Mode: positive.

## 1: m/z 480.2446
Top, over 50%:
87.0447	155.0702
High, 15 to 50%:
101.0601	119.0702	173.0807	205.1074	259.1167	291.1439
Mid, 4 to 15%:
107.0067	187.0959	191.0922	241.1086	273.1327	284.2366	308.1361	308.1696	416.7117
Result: C21H38NO11+; most likely C21H34O11 as [M+NH4]+. No structure assigned. Estimated probability 0.99. Elutes at 288 s.
Peak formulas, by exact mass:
  308.1361 C12H22NO8+
  291.1439 C13H23O7+
  241.1086 C12H17O5+
  205.1074 C9H17O5+
  191.0922 C8H15O5+
  173.0807 C8H13O4+
  155.0702 C8H11O3+
  119.0702 C5H11O3+
  101.0601 C5H9O2+
  87.0447 C4H7O2+
Structure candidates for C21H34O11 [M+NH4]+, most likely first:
  COC(=O)CC(C)OC(=O)CC(C)OC(=O)CC(C)OC(=O)CC(C)OC(=O)CC(C)O (in silico) (0.18)
  other (0.82)

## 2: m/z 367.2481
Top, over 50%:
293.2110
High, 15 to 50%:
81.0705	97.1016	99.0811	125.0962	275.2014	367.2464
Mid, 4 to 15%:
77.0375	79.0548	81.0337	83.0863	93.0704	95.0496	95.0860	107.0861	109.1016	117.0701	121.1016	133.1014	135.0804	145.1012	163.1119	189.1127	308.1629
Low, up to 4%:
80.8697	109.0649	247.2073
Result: Best ion formula, uncertain: C21H35O5+. Estimated probability 0.85. Elutes at 316 s.
Peak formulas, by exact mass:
  367.2464 precursor
  293.2110 C18H29O3+ loss of C3H6O2
  275.2014 C18H27O2+ loss of C3H8O3
  189.1127 C9H17O4+
  163.1119 C11H15O+
  145.1012 C11H13+
  135.0804 C9H11O+
  133.1014 C10H13+
  125.0962 C8H13O+
  121.1016 C9H13+
  117.0701 C9H9+
  109.1016 C8H13+
  107.0861 C8H11+
  99.0811 C6H11O+
  97.1016 C7H13+
  95.0860 C7H11+
  95.0496 C6H7O+
  93.0704 C7H9+
  83.0863 C6H11+
  81.0705 C6H9+
  81.0337 C5H5O+
  79.0548 C6H7+

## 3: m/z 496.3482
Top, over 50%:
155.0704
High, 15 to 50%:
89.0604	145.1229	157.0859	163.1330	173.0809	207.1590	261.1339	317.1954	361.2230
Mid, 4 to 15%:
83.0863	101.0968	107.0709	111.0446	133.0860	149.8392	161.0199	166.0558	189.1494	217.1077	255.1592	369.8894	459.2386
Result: C24H50NO9+; most likely C24H46O9 as [M+NH4]+. No structure assigned. Estimated probability 1.00. Elutes at 367 s.
Peak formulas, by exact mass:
  261.1339 C12H21O6+
  255.1592 C14H23O4+
  217.1077 C10H17O5+
  207.1590 C10H23O4+
  189.1494 C10H21O3+
  173.0809 C8H13O4+
  163.1330 C8H19O3+
  157.0859 C8H13O3+
  155.0704 C8H11O3+
  145.1229 C8H17O2+
  133.0860 C6H13O3+
  111.0446 C6H7O2+
  107.0709 C4H11O3+
  101.0968 C6H13O+
  89.0604 C4H9O2+
  83.0863 C6H11+
Structure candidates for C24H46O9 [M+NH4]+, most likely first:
  CCCCOCCOCCOCCOC(=O)CCCCC(=O)OCCOCCOCCCC (in silico) (0.22)
  other (0.78)

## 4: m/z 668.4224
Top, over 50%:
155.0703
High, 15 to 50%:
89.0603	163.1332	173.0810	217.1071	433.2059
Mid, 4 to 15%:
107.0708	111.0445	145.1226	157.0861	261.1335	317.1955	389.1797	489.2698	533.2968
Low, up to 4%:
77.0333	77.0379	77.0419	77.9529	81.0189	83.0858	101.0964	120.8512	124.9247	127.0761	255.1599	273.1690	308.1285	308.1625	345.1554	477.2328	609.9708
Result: C32H62NO13+; most likely C32H58O13 as [M+NH4]+. No structure assigned. Estimated probability 0.98. Elutes at 397 s.
Peak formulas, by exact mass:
  261.1335 C12H21O6+
  217.1071 C10H17O5+
  173.0810 C8H13O4+
  163.1332 C8H19O3+
  157.0861 C8H13O3+
  155.0703 C8H11O3+
  145.1226 C8H17O2+
  111.0445 C6H7O2+
  107.0708 C4H11O3+
  89.0603 C4H9O2+
Structure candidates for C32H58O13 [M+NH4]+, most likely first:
  CCCCOCCOCCOC(=O)CCCCC(=O)OCCOCCOC(=O)CCCCC(=O)OCCOCCOCCCC (in silico) (0.20)
  other (0.80)

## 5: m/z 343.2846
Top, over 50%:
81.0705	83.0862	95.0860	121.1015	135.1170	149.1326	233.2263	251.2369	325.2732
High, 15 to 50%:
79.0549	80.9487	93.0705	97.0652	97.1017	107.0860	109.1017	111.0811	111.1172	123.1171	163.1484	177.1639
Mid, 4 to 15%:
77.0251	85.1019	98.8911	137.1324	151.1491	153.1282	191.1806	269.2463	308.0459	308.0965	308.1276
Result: Lipid MG 17:1 (C20H38O4, [M+H]+); chains and positions are not fixed. Estimated probability 0.96. Elutes at 472 s.
Peak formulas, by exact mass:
  251.2369 C17H31O+ loss of C3H8O3
  233.2263 C17H29+
  177.1639 C13H21+
  163.1484 C12H19+
  153.1282 C10H17O+
  151.1491 C11H19+
  149.1326 C11H17+
  137.1324 C10H17+
  135.1170 C10H15+
  123.1171 C9H15+
  121.1015 C9H13+
  111.1172 C8H15+
  111.0811 C7H11O+
  109.1017 C8H13+
  107.0860 C8H11+
  97.1017 C7H13+
  97.0652 C6H9O+
  95.0860 C7H11+
  93.0705 C7H9+
  85.1019 C6H13+
  83.0862 C6H11+
  81.0705 C6H9+
  79.0549 C6H7+

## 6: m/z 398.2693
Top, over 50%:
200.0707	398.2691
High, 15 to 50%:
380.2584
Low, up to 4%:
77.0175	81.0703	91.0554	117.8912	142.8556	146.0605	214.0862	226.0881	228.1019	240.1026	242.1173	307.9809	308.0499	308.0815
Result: C25H36NO3+; most likely C25H35NO3 as [M+H]+. No structure assigned. Estimated probability 0.95. Elutes at 498 s.
Peak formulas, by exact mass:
  398.2691 precursor
  380.2584 C25H34NO2+ loss of H2O
  200.0707 C12H10NO2+

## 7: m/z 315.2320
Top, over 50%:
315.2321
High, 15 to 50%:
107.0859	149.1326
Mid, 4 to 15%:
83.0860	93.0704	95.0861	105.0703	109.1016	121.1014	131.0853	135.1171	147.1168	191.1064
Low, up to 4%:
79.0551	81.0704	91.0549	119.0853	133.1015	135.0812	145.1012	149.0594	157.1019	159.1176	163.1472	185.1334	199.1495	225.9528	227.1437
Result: Composition C21H31O2+; not identified further. Estimated probability 0.99. Elutes at 499 s.
Peak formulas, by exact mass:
  315.2321 precursor
  227.1437 C16H19O+ loss of C5H12O
  199.1495 C15H19+
  191.1064 C12H15O2+
  185.1334 C14H17+
  159.1176 C12H15+
  157.1019 C12H13+
  149.1326 C11H17+
  149.0594 C9H9O2+
  147.1168 C11H15+
  145.1012 C11H13+
  135.1171 C10H15+
  135.0812 C9H11O+
  133.1015 C10H13+
  131.0853 C10H11+
  121.1014 C9H13+
  119.0853 C9H11+
  109.1016 C8H13+
  107.0859 C8H11+
  105.0703 C8H9+
  95.0861 C7H11+
  93.0704 C7H9+
  91.0549 C7H7+
  83.0860 C6H11+
  81.0704 C6H9+
  79.0551 C6H7+

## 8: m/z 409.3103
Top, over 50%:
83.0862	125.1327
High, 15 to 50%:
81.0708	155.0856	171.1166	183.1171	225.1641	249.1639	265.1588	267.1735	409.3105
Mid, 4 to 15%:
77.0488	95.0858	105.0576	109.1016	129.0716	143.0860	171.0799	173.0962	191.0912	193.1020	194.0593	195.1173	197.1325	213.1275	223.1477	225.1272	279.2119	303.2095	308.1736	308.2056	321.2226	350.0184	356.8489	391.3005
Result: Composition C28H41O2+; not identified further. Likely class: Steroids and steroid derivatives. Estimated probability 1.00. Elutes at 564 s.
Peak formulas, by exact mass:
  409.3105 precursor
  391.3005 C28H39O+ loss of H2O
  321.2226 C23H29O+ loss of C5H12O
  279.2119 C21H27+
  265.1588 C19H21O+
  249.1639 C19H21+
  225.1641 C17H21+
  225.1272 C16H17O+
  213.1275 C15H17O+
  197.1325 C15H17+
  195.1173 C15H15+
  193.1020 C15H13+
  183.1171 C14H15+
  173.0962 C12H13O+
  171.1166 C13H15+
  155.0856 C12H11+
  143.0860 C11H11+
  125.1327 C9H17+
  109.1016 C8H13+
  95.0858 C7H11+
  83.0862 C6H11+
  81.0708 C6H9+

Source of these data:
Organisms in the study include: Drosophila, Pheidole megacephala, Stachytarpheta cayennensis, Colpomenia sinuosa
MS platform: Q Exactive
Latitude and longitude as deposited: 21.63 N, 158.04 W
Method: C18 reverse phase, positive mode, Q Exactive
Extract: methanol-water (7:3)
Title: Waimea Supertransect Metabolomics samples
